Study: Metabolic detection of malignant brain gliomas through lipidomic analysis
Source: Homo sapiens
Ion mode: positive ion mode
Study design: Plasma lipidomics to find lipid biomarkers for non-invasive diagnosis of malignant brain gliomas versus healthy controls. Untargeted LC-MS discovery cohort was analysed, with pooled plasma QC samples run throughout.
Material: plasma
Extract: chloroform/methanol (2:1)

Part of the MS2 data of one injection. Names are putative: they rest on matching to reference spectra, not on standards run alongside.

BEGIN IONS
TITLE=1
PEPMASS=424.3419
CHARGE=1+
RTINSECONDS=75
59.0612 4
60.0816 12 C3H10N+
67.0550 3
69.0706 8 C5H9+
81.0705 3
83.0862 5 C6H11+
85.0290 100 C4H5O2+
86.0323 3
88.1126 5 C5H14N+
95.0860 3
97.1017 3
144.1020 3
424.3419 57 C25H46NO4+ precursor
END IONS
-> Composition C25H46NO4+; not identified further. Likely class: Fatty Acyls. Estimated probability 1.00.

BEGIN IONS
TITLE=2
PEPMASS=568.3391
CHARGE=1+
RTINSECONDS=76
60.0816 7 C3H10N+
86.0970 29 C5H12N+
104.1074 61 C5H14NO+
105.1108 2
124.9999 13 C2H6O4P+
184.0733 100 C5H15NO4P+
185.0771 3
550.3284 4 C30H49NO6P+ loss of H2O
568.3396 34 C30H51NO7P+ precursor
END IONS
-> Level 3: LPC 22:6 | C30H50NO7P | [M+H]+.

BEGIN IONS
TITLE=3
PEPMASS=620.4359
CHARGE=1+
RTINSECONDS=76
57.0707 55 C4H9+
59.0612 59
83.0498 11 C5H7O+
87.0446 19 C4H7O2+
88.1125 11
89.0603 100 C4H9O2+
104.1073 31
121.0651 38 C8H9O+
131.0856 11 C10H11+
133.0863 53 C6H13O3+
147.0807 11 C10H11O+
165.0915 10 C10H13O2+
177.1127 21 C8H17O4+
184.0738 26 C9H12O4+•
233.1904 26 C16H25O+
277.2165 29 C18H29O2+
337.0255 11
491.2883 11 C24H43O10+ loss of C8H19N
509.1519 10
565.2099 40
603.4066 46
620.4355 62 C32H62NO10+ precursor
END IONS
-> Composition C32H62NO10+; not identified further. Estimated probability 0.99.

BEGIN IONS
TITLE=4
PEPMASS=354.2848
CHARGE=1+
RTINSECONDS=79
57.0707 2
59.0500 22 C3H7O+
87.0446 11 C4H7O2+
89.0602 3
101.0966 3
103.0758 100 C5H11O2+
104.0791 3
119.0705 4
163.1328 3
175.1328 7 C9H19O3+ loss of C8H21NO3
354.2855 2 C17H40NO6+ precursor
END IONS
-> Ion C17H40NO6+, likely [M+NH4]+ of C17H36O6; structure open. Estimated probability 0.95.
Chance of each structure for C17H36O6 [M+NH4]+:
CCCCOCCOCCOCOCCOCCOCCCC: 42%
not listed: 58%

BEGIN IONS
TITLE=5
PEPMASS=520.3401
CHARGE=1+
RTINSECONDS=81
60.0816 6 C3H10N+
86.0970 28 C5H12N+
104.1074 73 C5H14NO+
105.1110 2
125.0000 13 C2H6O4P+
184.0733 100 C5H15NO4P+
185.0771 3
502.3283 5 C26H49NO6P+ loss of H2O
520.3400 42 C26H51NO7P+ precursor
END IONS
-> lysophosphatidylcholine; LPC 18:2; C26H50NO7P; [M+H]+.

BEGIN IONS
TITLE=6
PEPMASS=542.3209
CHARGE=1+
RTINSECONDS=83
59.0612 18
60.0816 3
67.0550 3
69.0706 2
71.0736 3
71.0862 2
81.0704 3
86.0970 22 C5H12N+
89.0602 4
95.0859 3
104.1075 100 C5H14NO+
105.1110 3
146.9818 24 C2H5NaO4P+
184.0733 2
337.2736 6
483.2487 45 C23H41NaO7P+ loss of C3H9N
484.2521 9
542.3221 55 C26H50NNaO7P+ precursor
END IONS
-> Ion C26H50NNaO7P+, likely [M+Na]+ of C26H50NO7P; structure open. Likely class: Glycerophospholipids. Estimated probability 0.97.

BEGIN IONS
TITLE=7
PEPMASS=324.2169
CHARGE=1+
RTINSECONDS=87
57.0708 9 C4H9+
67.0551 8 C5H7+
69.0706 5 C5H9+
81.0705 12 C6H9+
95.0861 15 C7H11+
109.1017 12 C8H13+
123.1172 6 C9H15+
149.0234 100 C8H5O3+ loss of C10H25NO
150.0269 6
205.0862 14
307.2634 13
END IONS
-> Ion C18H30NO4+, likely [M+NH4]+ of C18H26O4; structure open. Likely class: Benzene and substituted derivatives. Estimated probability 0.92.

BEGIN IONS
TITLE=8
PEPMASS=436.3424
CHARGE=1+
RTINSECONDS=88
57.0708 8 C4H9+
59.0612 13
71.0863 15 C5H11+
74.0970 3
88.1127 3
113.1328 2
149.0234 100 C8H5O3+
150.0267 5
167.0339 17 C8H7O4+
279.1605 5 C16H23O4+ loss of C10H23N
END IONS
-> Ion C26H46NO4+, likely [M+NH4]+ of C26H42O4; structure open. Estimated probability 0.96.

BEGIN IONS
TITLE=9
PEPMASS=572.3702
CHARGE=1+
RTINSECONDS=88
60.0815 4
86.0970 18 C5H12N+
88.1127 4 C5H14N+
104.1074 4 C5H14NO+
125.0000 10 C2H6O4P+
184.0732 100 C5H15NO4P+
185.0768 3
572.3696 9 C30H55NO7P+ precursor
END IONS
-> Fragments are those of a lysophosphatidylcholine. Mass fits LPC 22:4, C30H54NO7P, as [M+H]+.

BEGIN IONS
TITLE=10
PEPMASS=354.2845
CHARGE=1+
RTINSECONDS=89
59.0499 21 C3H7O+
87.0446 13 C4H7O2+
89.0603 2
101.0966 3
103.0757 100 C5H11O2+
104.0790 3
119.0705 4
163.1329 3
175.1328 7 C9H19O3+ loss of C8H21NO3
354.2849 2 C17H40NO6+ precursor
END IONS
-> Ion C17H40NO6+, likely [M+NH4]+ of C17H36O6; structure open. Estimated probability 0.95.
Chance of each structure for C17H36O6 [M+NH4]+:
CCCCOCCOCCOCOCCOCCOCCCC: 42%
not listed: 58%

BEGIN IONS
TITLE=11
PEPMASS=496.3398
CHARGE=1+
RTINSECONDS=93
60.0816 8 C3H10N+
71.0738 2
86.0970 27 C5H12N+
104.1074 88 C5H14NO+
105.1107 2
124.9999 13 C2H6O4P+
184.0733 100 C5H15NO4P+
185.0766 2
313.2736 3
478.3282 7 C24H49NO6P+ loss of H2O
496.3398 44 C24H51NO7P+ precursor
END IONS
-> [M+H]+ of LPC 16:0, C24H50NO7P (rule-based lipid annotation).

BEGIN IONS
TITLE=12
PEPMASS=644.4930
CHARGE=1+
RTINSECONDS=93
57.0707 4 C4H9+
71.0862 11 C5H11+
73.0654 4 C4H9O+
85.1018 4
87.0447 5 C4H7O2+
89.0602 100 C4H9O2+
91.9299 3
95.0863 3
104.1075 3
114.0238 2
133.0239 2
133.0859 42 C6H13O3+
177.1119 15 C8H17O4+
309.2782 12 C20H37O2+
425.6787 3
459.2820 24 C20H43O11+ loss of C12H27N
530.4929 2
627.4630 12
644.4952 28 C32H70NO11+ precursor
END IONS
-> Ion C32H70NO11+, likely [M+NH4]+ of C32H66O11; structure open. Likely class: Organooxygen compounds. Estimated probability 0.86.
Chance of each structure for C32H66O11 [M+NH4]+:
CCCCCCCCCCCCOCCOCCOCCOCCOCCOCCOCCOCCOCCOCCO: 37%
CC(C)CC(C)CC(CC(C)C)OCCOCCOCCOCCOCCOCCOCCOCCOCCOCCO: 6%
CCCCCCCCCCC(C)OCCOCCOCCOCCOCCOCCOCCOCCOCCOCCO (in silico): 4%
not listed: 53%

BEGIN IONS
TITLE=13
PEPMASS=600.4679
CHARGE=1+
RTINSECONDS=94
57.0707 9 C4H9+
59.0609 5
71.0863 13 C5H11+
72.0815 9
73.0655 3
85.1018 8 C6H13+
86.0971 3
87.0445 8 C4H7O2+
89.0603 100 C4H9O2+
104.1075 24
115.1232 8
116.1437 10
117.0913 2
133.0860 43 C6H13O3+
177.1121 18 C8H17O4+
184.0734 15 C9H12O4+•
185.0765 2
309.2796 3
415.2535 28 C18H39O10+ loss of C12H27N
416.2574 3
583.4401 15 C30H63O10+ loss of NH3
600.4689 24 C30H66NO10+ precursor
END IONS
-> Composition C30H66NO10+; not identified further. Estimated probability 1.00.

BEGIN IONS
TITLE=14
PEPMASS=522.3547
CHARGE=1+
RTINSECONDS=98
60.0816 8 C3H10N+
86.0970 30 C5H12N+
104.1075 84 C5H14NO+
105.1108 3
125.0001 13 C2H6O4P+
184.0734 100 C5H15NO4P+
185.0768 3
339.2898 2
504.3440 6 C26H51NO6P+ loss of H2O
522.3557 46 C26H53NO7P+ precursor
END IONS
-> Fragments are those of a lysophosphatidylcholine. Mass fits LPC 18:1, C26H52NO7P, as [M+H]+. The chain is known only by its carbons and double bonds.

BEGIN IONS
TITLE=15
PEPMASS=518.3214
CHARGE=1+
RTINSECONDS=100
57.0708 4 C4H9+
59.0612 4
86.0971 20 C5H12N+
104.1074 100 C5H14NO+
105.1110 4
146.9818 22 C2H5NaO4P+
313.2735 11 C19H37O3+
459.2481 54 C21H41NaO7P+ loss of C3H9N
460.2538 7
518.3218 58 C24H50NNaO7P+ precursor
END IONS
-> LPC 16:0, C24H50NO7P, [M+Na]+ (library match).

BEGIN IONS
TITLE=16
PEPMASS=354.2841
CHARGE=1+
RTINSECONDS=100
57.0707 2
59.0500 22 C3H7O+
87.0447 11 C4H7O2+
89.0603 3
101.0966 3
103.0758 100 C5H11O2+
104.0791 3
119.0706 4
163.1329 3
175.1329 7 C9H19O3+ loss of C8H21NO3
END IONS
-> Ion C17H40NO6+, likely [M+NH4]+ of C17H36O6; structure open. Estimated probability 0.95.
Chance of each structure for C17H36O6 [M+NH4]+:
CCCCOCCOCCOCOCCOCCOCCCC: 42%
not listed: 58%

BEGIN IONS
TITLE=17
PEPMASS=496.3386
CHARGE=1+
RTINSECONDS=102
60.0815 7 C3H10N+
86.0970 23 C5H12N+
104.1074 81 C5H14NO+
105.1110 3
125.0001 10 C2H6O4P+
184.0733 100 C5H15NO4P+
185.0768 2
313.2730 2
478.3294 8 C24H49NO6P+ loss of H2O
496.3401 47 C24H51NO7P+ precursor
END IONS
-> Fragments are those of a lysophosphatidylcholine. Mass fits LPC 16:0, C24H50NO7P, as [M+H]+.

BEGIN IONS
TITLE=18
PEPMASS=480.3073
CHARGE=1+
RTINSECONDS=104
62.0609 24 C2H8NO+
67.0549 4 C5H7+
69.0707 11 C5H9+
81.0705 7 C6H9+
83.0861 7 C6H11+
86.0971 9
93.0706 3
95.0861 9 C7H11+
97.1016 6 C7H13+
104.1075 11
109.1015 3
121.1013 5 C9H13+
125.0004 4
135.1169 3
155.0105 6 C3H8O5P+
184.0737 4
308.2957 10 C20H38NO+ loss of C3H9O6P
339.2892 100 C21H39O3+ loss of C2H8NO4P
340.2928 13
419.2548 5 C21H40O6P+ loss of C2H7NO
462.2970 12 C23H45NO6P+ loss of H2O
480.3031 7
END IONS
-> Lipid: LPE 18:1 (C23H46NO7P, [M+H]+).

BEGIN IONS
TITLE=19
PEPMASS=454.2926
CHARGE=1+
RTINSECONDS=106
57.0708 9 C4H9+
59.0612 17
60.0818 8 C3H10N+
62.0610 4 C2H8NO+
71.0865 13 C5H11+
81.0707 4
86.0971 23 C5H12N+
88.1129 4
89.0602 15 C4H9O2+
95.0864 9 C7H11+
102.1281 16 C6H16N+
104.1074 76 C5H14NO+
125.0007 11 C2H6O4P+
133.0866 4 C6H13O3+
184.0733 100 C5H15NO4P+
185.0782 9
313.2743 30 C19H37O3+ loss of C2H8NO4P
314.2780 4
339.2898 9
340.2105 7
436.2838 12 C21H43NO6P+ loss of H2O
454.2932 46 C21H45NO7P+ precursor
END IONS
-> Composition C21H45NO7P+; not identified further. Likely class: Glycerophospholipids. Estimated probability 1.00.

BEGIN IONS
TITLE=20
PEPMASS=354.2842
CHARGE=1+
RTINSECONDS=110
57.0708 2
59.0500 22 C3H7O+
87.0447 11 C4H7O2+
89.0603 3
101.0965 3
103.0758 100 C5H11O2+
104.0791 4
119.0705 4
163.1330 3
175.1329 7 C9H19O3+ loss of C8H21NO3
354.2854 2 C17H40NO6+ precursor
END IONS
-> Ion C17H40NO6+, likely [M+NH4]+ of C17H36O6; structure open. Likely class: Organooxygen compounds. Estimated probability 0.95.
Chance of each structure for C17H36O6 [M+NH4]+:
CCCCOCCOCCOCOCCOCCOCCCC: 42%
not listed: 58%

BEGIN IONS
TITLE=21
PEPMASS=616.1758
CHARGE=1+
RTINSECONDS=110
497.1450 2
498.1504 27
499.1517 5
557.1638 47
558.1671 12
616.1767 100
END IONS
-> Not annotated.

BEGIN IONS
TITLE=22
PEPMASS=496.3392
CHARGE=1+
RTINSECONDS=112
57.0707 4 C4H9+
59.0612 4
60.0816 7 C3H10N+
71.0863 6 C5H11+
74.0971 3
85.1018 4 C6H13+
86.0970 25 C5H12N+
101.0603 2
104.1075 74 C5H14NO+
105.1107 2
125.0001 11 C2H6O4P+
129.0550 2
184.0734 100 C5H15NO4P+
185.0768 3
313.2726 2
478.3294 5 C24H49NO6P+ loss of H2O
496.3401 40 C24H51NO7P+ precursor
END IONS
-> Fragments are those of a lysophosphatidylcholine. Mass fits LPC 16:0, C24H50NO7P, as [M+H]+.

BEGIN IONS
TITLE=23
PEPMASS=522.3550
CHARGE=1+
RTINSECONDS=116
59.0612 57
60.0816 8 C3H10N+
69.0706 2
74.0971 2
86.0971 26 C5H12N+
88.1126 2
102.1281 3
104.1075 66 C5H14NO+
105.1109 2
125.0001 12 C2H6O4P+
184.0734 100 C5H15NO4P+
185.0771 5
504.3440 6 C26H51NO6P+ loss of H2O
522.3547 36 C26H53NO7P+ precursor
END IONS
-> Level 3: LPC 18:1 | C26H52NO7P | [M+H]+.

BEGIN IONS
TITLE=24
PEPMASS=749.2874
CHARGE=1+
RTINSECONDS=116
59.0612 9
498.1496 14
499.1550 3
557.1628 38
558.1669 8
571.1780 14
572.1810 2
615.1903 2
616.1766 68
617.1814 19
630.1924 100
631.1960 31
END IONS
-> Unknown.

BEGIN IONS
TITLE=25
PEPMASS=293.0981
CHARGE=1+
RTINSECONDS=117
74.0608 5 C3H8NO+
86.0607 10 C4H8NO+
88.0399 7 C3H6NO2+
102.0554 4 C4H8NO2+ loss of C6H9NO6
114.0553 10 C5H8NO2+ loss of C5H9NO6
132.0657 72 C5H10NO3+ loss of C5H7NO5
133.0694 3
160.0604 100 C6H10NO4+ (*CCN(CC(=O)O)CC(=O)O)
161.0642 3
247.0928 3 C9H15N2O6+ loss of CH2O2
293.0978 17 C10H17N2O8+ precursor
END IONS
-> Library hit: EDTA; C10H16N2O8; [M+H]+; C(C(=O)O)N(CCN(CC(=O)O)CC(=O)O)CC(=O)O.
